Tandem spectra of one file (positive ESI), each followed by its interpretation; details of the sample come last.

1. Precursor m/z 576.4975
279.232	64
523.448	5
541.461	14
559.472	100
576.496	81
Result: C36H66NO4+; most likely C36H62O4 as [M+NH4]+. No structure assigned. Likely class: Fatty Acyls. Confidence 0.98. Retention time: 3.9 min.
Assigned peaks: 279.232 C18H31O2+; 523.448 C36H59O2+ loss of 2 H2O + NH3; 541.461 C36H61O3+ loss of H2O + NH3; 559.472 C36H63O4+ loss of NH3; 576.496 C36H66NO4+ precursor

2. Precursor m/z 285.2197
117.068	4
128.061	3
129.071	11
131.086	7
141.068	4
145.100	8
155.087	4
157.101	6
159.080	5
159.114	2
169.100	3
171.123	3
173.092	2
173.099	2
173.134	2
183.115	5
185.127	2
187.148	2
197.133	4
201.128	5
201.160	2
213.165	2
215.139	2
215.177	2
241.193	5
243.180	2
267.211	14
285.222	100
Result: Ion formula C20H29O+; adduct and structure open. Confidence 1.00. Retention time: 0.8 min.
Assigned peaks: 129.071 C10H9+ loss of C10H20O; 131.086 C10H11+ loss of C10H18O; 145.100 C11H13+ loss of C9H16O; 155.087 C12H11+ loss of C8H18O; 157.101 C12H13+ loss of C8H16O; 159.080 C11H11O+ loss of C9H18; 173.134 C13H17+ loss of C7H12O; 187.148 C14H19+ loss of C6H10O; 197.133 C15H17+ loss of C5H12O; 201.128 C14H17O+ loss of C6H12; 213.165 C16H21+ loss of C4H8O; 267.211 C20H27+ loss of H2O; 285.222 C20H29O+ precursor

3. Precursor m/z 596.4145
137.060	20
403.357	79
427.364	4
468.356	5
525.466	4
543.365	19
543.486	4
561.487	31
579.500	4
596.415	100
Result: C33H58NO8+; most likely C33H54O8 as [M+NH4]+. No structure assigned. Confidence 0.98. Retention time: 2.8 min.
Assigned peaks: 137.060 C8H9O2+; 403.357 C27H47O2+ loss of C6H11NO6; 468.356 C23H50NO8+ loss of C10H8; 543.365 C33H51O6+ loss of 2 H2O + NH3; 596.415 C33H58NO8+ precursor

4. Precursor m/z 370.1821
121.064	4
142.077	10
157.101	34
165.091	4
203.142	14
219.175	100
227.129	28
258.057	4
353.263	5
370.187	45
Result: C22H28NO2S+; most likely C22H27NO2S as [M+H]+. No structure assigned. Likely class: Benzothiazoles. Confidence 0.93. Retention time: 1.6 min.
Structure candidates for C22H27NO2S [M+H]+, most likely first: 17% CC(C)(C)c1cc(Cn2c(=O)sc3ccccc32)cc(C(C)(C)C)c1O (in silico); 7% CC(C)(C)c1cc(Cn2c(=S)oc3ccccc32)cc(C(C)(C)C)c1O; 76% none of these
Assigned peaks: 121.064 C8H9O+; 157.101 C12H13+; 165.091 C10H13O2+; 219.175 C15H23O+ loss of C7H5NOS; 227.129 C15H17NO+•; 258.057 C14H12NO2S+ loss of C8H16; 370.187 C22H28NO2S+ precursor

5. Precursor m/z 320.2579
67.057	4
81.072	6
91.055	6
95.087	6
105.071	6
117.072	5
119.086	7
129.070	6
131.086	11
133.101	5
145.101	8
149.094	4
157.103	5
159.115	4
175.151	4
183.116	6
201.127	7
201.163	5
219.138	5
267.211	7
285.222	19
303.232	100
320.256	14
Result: Ion formula C20H34NO2+; adduct and structure open. Confidence 1.00. Retention time: 0.8 min.
Assigned peaks: 91.055 C7H7+; 119.086 C9H11+; 129.070 C10H9+ loss of C10H25NO2; 131.086 C10H11+ loss of C10H23NO2; 133.101 C10H13+ loss of C10H21NO2; 145.101 C11H13+ loss of C9H21NO2; 201.163 C15H21+ loss of C5H13NO2; 219.138 C14H19O2+ loss of C6H15N; 267.211 C20H27+ loss of 2 H2O + NH3; 285.222 C20H29O+ loss of H2O + NH3; 303.232 C20H31O2+ loss of NH3; 320.256 C20H34NO2+ precursor

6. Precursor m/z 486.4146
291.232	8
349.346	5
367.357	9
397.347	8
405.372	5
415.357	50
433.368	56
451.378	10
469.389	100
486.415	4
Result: Level 4: C28H52O5 | [M+NH4]+. Retention time: 1.4 min.
Assigned peaks: 349.346 C24H45O+ loss of C4H11NO4; 367.357 C24H47O2+ loss of C4H9NO3; 397.347 C28H45O+ loss of H11NO4; 405.372 C27H49O2+ loss of CH7NO3; 415.357 C28H47O2+ loss of H9NO3; 433.368 C28H49O3+ loss of 2 H2O + NH3; 451.378 C28H51O4+ loss of H2O + NH3; 469.389 C28H53O5+ loss of NH3; 486.415 C28H56NO5+ precursor

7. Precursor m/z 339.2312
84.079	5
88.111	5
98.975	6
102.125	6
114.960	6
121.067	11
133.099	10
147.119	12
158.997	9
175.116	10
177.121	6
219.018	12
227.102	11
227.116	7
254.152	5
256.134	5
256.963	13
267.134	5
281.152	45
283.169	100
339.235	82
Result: Ion formula C23H31O2+; adduct and structure open. Another ion of the same compound would help confirm this. Confidence 0.94. Retention time: 3.4 min.
Assigned peaks: 281.152 C19H21O2+ loss of C4H10; 283.169 C19H23O2+ loss of C4H8; 339.235 C23H31O2+ precursor

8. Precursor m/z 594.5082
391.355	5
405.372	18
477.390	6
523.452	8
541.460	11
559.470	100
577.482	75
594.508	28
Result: C36H68NO5+; most likely C36H64O5 as [M+NH4]+. No structure assigned. Confidence 0.87. Retention time: 3.1 min.
Assigned peaks: 391.355 C26H47O2+; 405.372 C27H49O2+ loss of C9H19NO3; 523.452 C36H59O2+ loss of H9NO3; 541.460 C36H61O3+ loss of 2 H2O + NH3; 559.470 C36H63O4+ loss of H2O + NH3; 577.482 C36H65O5+ loss of NH3; 594.508 C36H68NO5+ precursor

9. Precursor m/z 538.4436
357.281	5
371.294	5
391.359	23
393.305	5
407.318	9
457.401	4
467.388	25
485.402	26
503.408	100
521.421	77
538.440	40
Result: C32H60NO5+; most likely C32H56O5 as [M+NH4]+. No structure assigned. Confidence 0.96. Retention time: 1.6 min.
Assigned peaks: 391.359 C26H47O2+ loss of C6H13NO3; 407.318 C25H43O4+ loss of C7H17NO; 467.388 C32H51O2+ loss of H9NO3; 485.402 C32H53O3+ loss of 2 H2O + NH3; 503.408 C32H55O4+ loss of H2O + NH3; 521.421 C32H57O5+ loss of NH3

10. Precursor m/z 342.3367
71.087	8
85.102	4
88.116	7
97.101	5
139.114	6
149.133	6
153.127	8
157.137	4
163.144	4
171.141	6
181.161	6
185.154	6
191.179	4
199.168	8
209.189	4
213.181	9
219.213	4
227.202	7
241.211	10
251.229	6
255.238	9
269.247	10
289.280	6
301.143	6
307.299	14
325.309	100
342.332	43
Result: Ion formula C21H44NO2+; adduct and structure open. Confidence 0.99. Retention time: 4.0 min.
Structure candidates for C21H40O2 [M+NH4]+, most likely first: 10% 10-[(1R,2S)-2-octylcyclopropyl]decanoic acid, CCCCCCCCC1CC1CCCCCCCCCC(=O)O; 90% none of these
Assigned peaks: 85.102 C6H13+; 97.101 C7H13+; 149.133 C11H17+ loss of C10H27NO2; 153.127 C10H17O+ loss of C11H27NO; 185.154 C11H21O2+ loss of C10H23N; 199.168 C12H23O2+ loss of C9H21N; 227.202 C14H27O2+ loss of C7H17N; 269.247 C17H33O2+ loss of C4H11N; 307.299 C21H39O+ loss of H2O + NH3; 325.309 C21H41O2+ loss of NH3

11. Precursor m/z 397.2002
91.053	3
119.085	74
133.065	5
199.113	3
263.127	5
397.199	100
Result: Ion formula C24H29O5+; adduct and structure open. Confidence 0.96. Retention time: 0.7 min.
Structure candidates for C24H30O6 [M+H-H2O]+, most likely first: 21% Dimethyldibenzylidene sorbitol, Cc1ccc(C2OC3COC(c4ccc(C)c(C)c4)OC3C(C(O)CO)O2)cc1C; 7% Cc1ccc(C)c(C2OC3COC(c4cc(C)ccc4C)OC3C(C(O)CO)O2)c1; 72% none of these
Assigned peaks: 119.085 C9H11+; 133.065 C9H9O+; 199.113 C14H15O+ loss of C10H14O4; 263.127 C15H19O4+ loss of C9H10O; 397.199 C24H29O5+ precursor

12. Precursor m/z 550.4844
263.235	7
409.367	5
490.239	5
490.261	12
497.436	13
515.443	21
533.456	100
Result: C34H64NO4+; most likely C34H60O4 as [M+NH4]+. No structure assigned. Likely class: Fatty Acyls. Confidence 0.91. Retention time: 4.0 min.
Assigned peaks: 263.235 C18H31O+; 409.367 C26H49O3+ loss of C8H15NO; 497.436 C34H57O2+ loss of 2 H2O + NH3; 533.456 C34H61O4+ loss of NH3

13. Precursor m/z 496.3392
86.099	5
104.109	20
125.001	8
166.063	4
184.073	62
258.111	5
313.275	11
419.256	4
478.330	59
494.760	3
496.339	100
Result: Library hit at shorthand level: LPC 16:0 | C24H50NO7P | [M+H]+. Compound class: lysophosphatidylcholine. Retention time: 1.6 min.
Assigned peaks: 125.001 C2H6O4P+; 184.073 C5H15NO4P+; 313.275 C19H37O3+ loss of C5H14NO4P; 478.330 C24H49NO6P+ loss of H2O; 496.339 C24H51NO7P+ precursor

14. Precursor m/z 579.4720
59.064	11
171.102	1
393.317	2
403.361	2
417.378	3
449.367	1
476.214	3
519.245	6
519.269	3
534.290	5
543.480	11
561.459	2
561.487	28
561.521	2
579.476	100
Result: No confident match or formula. Retention time: 2.9 min.

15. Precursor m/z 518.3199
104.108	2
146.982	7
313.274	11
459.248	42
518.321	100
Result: Ion formula C24H50NNaO7P+; adduct and structure open. Likely class: Glycerophospholipids. Confidence 1.00. Retention time: 1.5 min.
Assigned peaks: 104.108 C5H14NO+; 146.982 C2H5NaO4P+; 313.274 C19H37O3+; 459.248 C21H41NaO7P+ loss of C3H9N; 518.321 C24H50NNaO7P+ precursor

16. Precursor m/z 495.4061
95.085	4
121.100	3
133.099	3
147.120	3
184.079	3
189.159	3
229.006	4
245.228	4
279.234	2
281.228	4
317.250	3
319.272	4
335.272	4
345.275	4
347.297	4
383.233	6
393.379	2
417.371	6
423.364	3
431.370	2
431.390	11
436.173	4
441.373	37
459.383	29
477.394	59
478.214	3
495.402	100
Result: C30H55O5+; most likely C30H54O5 as [M+H]+. No structure assigned. Confidence 0.80. Retention time: 1.7 min.
Assigned peaks: 95.085 C7H11+; 121.100 C9H13+; 347.297 C23H39O2+ loss of C7H16O3; 417.371 C28H49O2+ loss of C2H6O3; 423.364 C30H47O+ loss of H8O4; 431.370 C25H51O5+ loss of C5H4; 431.390 C29H51O2+ loss of CH2O2 + H2O; 441.373 C30H49O2+ loss of 3 H2O; 459.383 C30H51O3+ loss of 2 H2O; 477.394 C30H53O4+ loss of H2O; 495.402 C30H55O5+ precursor

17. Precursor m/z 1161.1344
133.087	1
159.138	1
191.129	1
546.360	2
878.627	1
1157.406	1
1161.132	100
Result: No confident match or formula. Retention time: 2.4 min.

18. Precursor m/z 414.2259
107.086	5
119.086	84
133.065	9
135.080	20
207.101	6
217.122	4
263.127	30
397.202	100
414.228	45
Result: Ion formula C24H32NO5+; adduct and structure open. Confidence 0.99. Retention time: 0.9 min.
Assigned peaks: 107.086 C8H11+; 119.086 C9H11+; 133.065 C9H9O+; 135.080 C9H11O+; 207.101 C12H15O3+; 217.122 C14H17O2+ loss of C10H15NO3; 263.127 C15H19O4+ loss of C9H13NO; 397.202 C24H29O5+ loss of NH3; 414.228 C24H32NO5+ precursor

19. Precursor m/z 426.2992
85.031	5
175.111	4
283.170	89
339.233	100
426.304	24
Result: Ion formula C27H40NO3+; adduct and structure open. Confidence 0.94. Retention time: 1.6 min.
Assigned peaks: 175.111 C12H15O+; 283.170 C19H23O2+ loss of C8H17NO; 339.233 C23H31O2+ loss of C4H9NO; 426.304 C27H40NO3+ precursor

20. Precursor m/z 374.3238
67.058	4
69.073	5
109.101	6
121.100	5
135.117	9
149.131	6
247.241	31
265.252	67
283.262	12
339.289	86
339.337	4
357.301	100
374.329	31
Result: Lipid MG 18:1 (C21H40O4, [M+NH4]+); chains and positions are not fixed. Confidence 0.90. Retention time: 2.9 min.
Assigned peaks: 109.101 C8H13+; 121.100 C9H13+; 135.117 C10H15+; 247.241 C18H31+ loss of C3H13NO4; 265.252 C18H33O+ loss of C3H11NO3; 283.262 C18H35O2+ loss of C3H9NO2; 339.289 C21H39O3+ loss of H2O + NH3; 357.301 C21H41O4+ loss of NH3; 374.329 C21H44NO4+ precursor

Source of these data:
Species: Homo sapiens
Sample metadata: material: postmortem serum; clinical group: Sudden Infant Death Syndrome; method: positive mode
Project: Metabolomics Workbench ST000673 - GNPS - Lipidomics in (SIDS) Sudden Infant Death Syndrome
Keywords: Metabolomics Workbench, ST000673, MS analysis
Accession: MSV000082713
